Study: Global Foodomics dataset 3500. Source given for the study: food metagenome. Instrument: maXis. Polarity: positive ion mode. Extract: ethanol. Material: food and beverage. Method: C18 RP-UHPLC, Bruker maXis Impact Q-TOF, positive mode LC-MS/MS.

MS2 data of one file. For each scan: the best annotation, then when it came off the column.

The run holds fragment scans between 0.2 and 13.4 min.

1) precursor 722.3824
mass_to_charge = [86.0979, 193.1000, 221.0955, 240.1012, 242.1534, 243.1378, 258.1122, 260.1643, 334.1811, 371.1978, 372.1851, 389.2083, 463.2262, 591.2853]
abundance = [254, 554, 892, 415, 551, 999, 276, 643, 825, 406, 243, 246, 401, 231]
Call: Best formula C41H48FN7O4 as [M+H]+; not identified further. Retention 3.93 min.
Peak assignments: m/z 193.1000 C15H13+; m/z 372.1851 C24H23FN3+

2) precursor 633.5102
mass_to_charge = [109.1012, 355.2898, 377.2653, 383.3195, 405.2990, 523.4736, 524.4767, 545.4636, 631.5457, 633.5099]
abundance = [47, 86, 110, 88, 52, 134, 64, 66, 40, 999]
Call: Ion C37H70NaO6+, likely [M+Na]+ of C37H70O6; structure open. Likely class: Glycerolipids. Retention 10.86 min.
Peak assignments: m/z 109.1012 C8H13+; m/z 377.2653 C21H38NaO4+; m/z 405.2990 C23H42NaO4+; m/z 523.4736 C33H63O4+; m/z 633.5099 C37H70NaO6+ precursor

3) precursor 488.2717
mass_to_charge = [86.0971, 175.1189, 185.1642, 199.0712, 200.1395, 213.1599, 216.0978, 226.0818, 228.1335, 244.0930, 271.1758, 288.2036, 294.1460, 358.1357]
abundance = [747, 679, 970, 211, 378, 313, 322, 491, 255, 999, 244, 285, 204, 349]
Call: Ion C21H38N5O8+, likely [M+H]+ of C21H37N5O8; structure open. Retention 3.65 min.
Peak assignments: m/z 86.0971 C5H12N+; m/z 175.1189 C6H15N4O2+; m/z 185.1642 C10H21N2O+; m/z 199.0712 C8H11N2O4+; m/z 200.1395 C9H18N3O2+; m/z 213.1599 C11H21N2O2+; m/z 216.0978 C8H14N3O4+; m/z 226.0818 C9H12N3O4+; m/z 228.1335 C10H18N3O3+; m/z 244.0930 C9H14N3O5+; m/z 271.1758 C12H23N4O3+; m/z 288.2036 C12H26N5O3+; m/z 358.1357 C13H20N5O7+

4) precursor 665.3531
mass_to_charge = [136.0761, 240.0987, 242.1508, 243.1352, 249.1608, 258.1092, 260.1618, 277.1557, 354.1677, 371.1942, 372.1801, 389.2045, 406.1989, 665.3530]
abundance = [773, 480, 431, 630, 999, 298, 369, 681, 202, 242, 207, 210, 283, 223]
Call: Ion C31H49N6O10+, likely [M+H]+ of C31H48N6O10; structure open. Retention 3.74 min.
Peak assignments: m/z 136.0761 C8H10NO+; m/z 240.0987 C10H14N3O4+; m/z 249.1608 C14H21N2O2+; m/z 258.1092 C10H16N3O5+; m/z 277.1557 C15H21N2O3+; m/z 372.1801 C21H26NO5+; m/z 665.3530 C31H49N6O10+ precursor
Candidates for C31H48N6O10 [M+H]+, with the chance of each: CC(C)CC(NC(=O)C(CCC(N)=O)NC(=O)C(CCC(=O)O)NC(=O)C(CC(C)C)NC(=O)C(N)Cc1ccc(O)cc1)C(=O)O (in silico), p=7%; CCC(C)C(NC(=O)C(CCC(N)=O)NC(=O)C(CCC(=O)O)NC(=O)C(CC(C)C)NC(=O)C(N)Cc1ccc(O)cc1)C(=O)O (in silico), p=4%; CCC(C)C(NC(=O)C(N)Cc1ccc(O)cc1)C(=O)NC(CCC(=O)O)C(=O)NC(CCC(N)=O)C(=O)NC(CC(C)C)C(=O)O (in silico), p=3%; something else, p=86%

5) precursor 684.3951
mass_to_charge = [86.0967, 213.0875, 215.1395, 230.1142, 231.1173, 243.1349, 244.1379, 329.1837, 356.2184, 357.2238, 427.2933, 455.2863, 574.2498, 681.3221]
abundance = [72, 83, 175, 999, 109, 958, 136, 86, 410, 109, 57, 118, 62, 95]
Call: Ion C31H54N7O10+, likely [M+H]+ of C31H53N7O10; structure open. Likely class: Carboxylic acids and derivatives. Retention 3.75 min.
Peak assignments: m/z 86.0967 C5H12N+; m/z 215.1395 C10H19N2O3+
